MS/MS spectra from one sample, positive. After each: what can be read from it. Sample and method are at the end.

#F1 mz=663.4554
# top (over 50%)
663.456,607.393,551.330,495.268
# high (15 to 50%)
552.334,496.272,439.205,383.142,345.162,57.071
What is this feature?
Tris(2,4-di-tert-butylphenyl)phosphate, C42H63O4P, [M+H]+, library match (level 2). SMILES CC(C)(C)c1ccc(OP(=O)(Oc2ccc(C(C)(C)C)cc2C(C)(C)C)Oc2ccc(C(C)(C)C)cc2C(C)(C)C)c(C(C)(C)C)c1. Compound class: Organic acids and derivatives / Organic phosphoric acids and derivatives. tR 13.3 min.
Peak formulas, by exact mass: 663.456 precursor; 607.393 C38H56O4P+; 551.330 C34H48O4P+; 495.268 C30H40O4P+; 439.205 C26H32O4P+; 383.142 C22H24O4P+

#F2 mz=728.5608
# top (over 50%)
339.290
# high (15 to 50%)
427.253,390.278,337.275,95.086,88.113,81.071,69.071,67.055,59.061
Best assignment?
Composition C41H79NO7P+; not identified further. Class: Glycerophospholipids. Confidence 0.99. tR 13.4 min.
Peak formulas, by exact mass: 390.278 C20H41NO4P+; 339.290 C21H39O3+; 337.275 C21H37O3+; 95.086 C7H11+; 88.113 C5H14N+; 81.071 C6H9+; 69.071 C5H9+; 67.055 C5H7+

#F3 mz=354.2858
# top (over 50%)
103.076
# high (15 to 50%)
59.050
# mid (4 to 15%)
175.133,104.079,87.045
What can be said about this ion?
Likely formula C17H36O6 ([M+NH4]+, ion C17H40NO6+). Class: Organooxygen compounds. Confidence 0.95. tR 13.3 min.
Possible structures for C17H36O6 [M+NH4]+ (probability): CCCCOCCOCCOCOCCOCCOCCCC (0.42); other (0.58)
Peak formulas, by exact mass: 175.133 C9H19O3+; 103.076 C5H11O2+; 87.045 C4H7O2+; 59.050 C3H7O+

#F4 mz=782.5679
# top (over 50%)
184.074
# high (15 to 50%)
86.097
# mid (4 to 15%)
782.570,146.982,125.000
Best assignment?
Composition C42H82NNaO8P+; not identified further. Class: Glycerophospholipids. Confidence 0.95. tR 13.3 min.
Peak formulas, by exact mass: 782.570 precursor; 146.982 C2H5NaO4P+; 86.097 C5H12N+

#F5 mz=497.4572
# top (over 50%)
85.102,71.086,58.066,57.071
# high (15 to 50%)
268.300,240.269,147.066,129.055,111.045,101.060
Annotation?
Composition C31H61O4+; not identified further. Class: Fatty Acyls. Confidence 0.92. tR 13.3 min.
Peak formulas, by exact mass: 147.066 C6H11O4+; 129.055 C6H9O3+; 111.045 C6H7O2+; 101.060 C5H9O2+; 85.102 C6H13+; 71.086 C5H11+; 57.071 C4H9+

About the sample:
Source: Homo sapiens
Instrument: Q-Exactive
Study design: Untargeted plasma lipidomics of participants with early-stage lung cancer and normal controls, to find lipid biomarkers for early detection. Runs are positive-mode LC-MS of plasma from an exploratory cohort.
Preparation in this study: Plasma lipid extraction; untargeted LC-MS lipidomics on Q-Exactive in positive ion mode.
Method: positive mode LC-MS, Q-Exactive
Material: plasma
Clinical group: normal control
Project: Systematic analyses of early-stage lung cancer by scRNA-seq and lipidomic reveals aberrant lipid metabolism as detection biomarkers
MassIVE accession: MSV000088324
